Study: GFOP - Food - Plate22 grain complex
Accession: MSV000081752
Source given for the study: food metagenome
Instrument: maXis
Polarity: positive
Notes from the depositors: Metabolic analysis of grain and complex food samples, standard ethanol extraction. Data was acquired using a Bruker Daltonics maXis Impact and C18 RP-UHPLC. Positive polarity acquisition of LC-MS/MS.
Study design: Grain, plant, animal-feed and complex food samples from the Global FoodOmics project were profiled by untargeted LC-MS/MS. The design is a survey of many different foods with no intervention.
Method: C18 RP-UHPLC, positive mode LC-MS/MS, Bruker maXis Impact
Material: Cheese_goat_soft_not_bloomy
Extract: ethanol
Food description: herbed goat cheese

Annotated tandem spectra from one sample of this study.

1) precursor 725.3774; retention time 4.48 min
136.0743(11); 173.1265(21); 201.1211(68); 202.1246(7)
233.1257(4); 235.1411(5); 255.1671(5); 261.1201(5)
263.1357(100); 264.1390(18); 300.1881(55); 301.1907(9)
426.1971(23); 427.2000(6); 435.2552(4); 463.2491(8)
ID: No annotation.

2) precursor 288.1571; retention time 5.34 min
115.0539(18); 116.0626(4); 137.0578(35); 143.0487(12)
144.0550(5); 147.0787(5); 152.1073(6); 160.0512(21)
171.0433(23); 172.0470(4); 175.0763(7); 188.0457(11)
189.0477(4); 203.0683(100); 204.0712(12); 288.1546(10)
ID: Ion formula C17H22NO3+; adduct and structure open. Class: Phenols. Estimated probability 1.00.
Fragment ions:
115.0539 = C9H7+
137.0578 = C8H9O2+
143.0487 = C10H7O+
147.0787 = C10H11O+
152.1073 = C9H14NO+
171.0433 = C11H7O2+
175.0763 = C11H11O2+
203.0683 = C12H11O3+ (C5H11N lost)

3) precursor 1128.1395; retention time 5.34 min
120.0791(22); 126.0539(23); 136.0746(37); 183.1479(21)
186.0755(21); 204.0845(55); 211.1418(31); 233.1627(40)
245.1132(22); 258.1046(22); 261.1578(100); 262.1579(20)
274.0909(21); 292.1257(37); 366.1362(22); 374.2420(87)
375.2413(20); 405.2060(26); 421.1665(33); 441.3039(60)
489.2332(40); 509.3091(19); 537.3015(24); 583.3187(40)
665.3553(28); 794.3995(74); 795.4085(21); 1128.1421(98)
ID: Unknown.

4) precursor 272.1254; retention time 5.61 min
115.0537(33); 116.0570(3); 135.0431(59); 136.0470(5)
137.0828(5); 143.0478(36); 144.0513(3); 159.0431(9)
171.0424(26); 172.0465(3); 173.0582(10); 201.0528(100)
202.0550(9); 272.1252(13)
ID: Ion formula C16H18NO3+; adduct and structure open. Estimated probability 1.00.
Fragment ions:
115.0537 = C9H7+
135.0431 = C8H7O2+
143.0478 = C10H7O+
159.0431 = C10H7O2+
171.0424 = C11H7O2+
173.0582 = C11H9O2+ (C5H9NO lost)
201.0528 = C12H9O3+ (C4H9N lost)
272.1252 = C16H18NO3+ (precursor)

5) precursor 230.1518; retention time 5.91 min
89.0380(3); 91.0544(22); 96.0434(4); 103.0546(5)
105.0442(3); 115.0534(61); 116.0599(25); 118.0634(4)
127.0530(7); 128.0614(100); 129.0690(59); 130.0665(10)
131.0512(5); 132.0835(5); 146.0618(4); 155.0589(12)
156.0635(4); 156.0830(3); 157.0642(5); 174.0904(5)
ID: Ion formula C15H20NO+; adduct and structure open. Estimated probability 0.98.
Fragment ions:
91.0544 = C7H7+
103.0546 = C8H7+
115.0534 = C9H7+
127.0530 = C10H7+
129.0690 = C10H9+
157.0642 = C11H9O+ (C4H11N lost)
174.0904 = C11H12NO+ (C4H8 lost)

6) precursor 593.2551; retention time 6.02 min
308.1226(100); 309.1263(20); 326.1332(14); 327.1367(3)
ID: Ion formula C34H38N2NaO6+; adduct and structure open. Estimated probability 0.96.
Fragment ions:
326.1332 = C17H21NNaO4+

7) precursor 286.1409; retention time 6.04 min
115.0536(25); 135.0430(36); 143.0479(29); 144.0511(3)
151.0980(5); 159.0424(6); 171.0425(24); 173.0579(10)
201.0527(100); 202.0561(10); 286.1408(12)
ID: Ion formula C17H20NO3+; adduct and structure open. Estimated probability 1.00.
Fragment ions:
115.0536 = C9H7+
135.0430 = C8H7O2+
143.0479 = C10H7O+
159.0424 = C10H7O2+
171.0425 = C11H7O2+
173.0579 = C11H9O2+
201.0527 = C12H9O3+ (C5H11N lost)
286.1408 = C17H20NO3+ (precursor)

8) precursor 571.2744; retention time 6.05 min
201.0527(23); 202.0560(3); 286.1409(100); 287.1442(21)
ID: Ion formula C34H39N2O6+; adduct and structure open. Estimated probability 1.00.
Fragment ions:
201.0527 = C12H9O3+
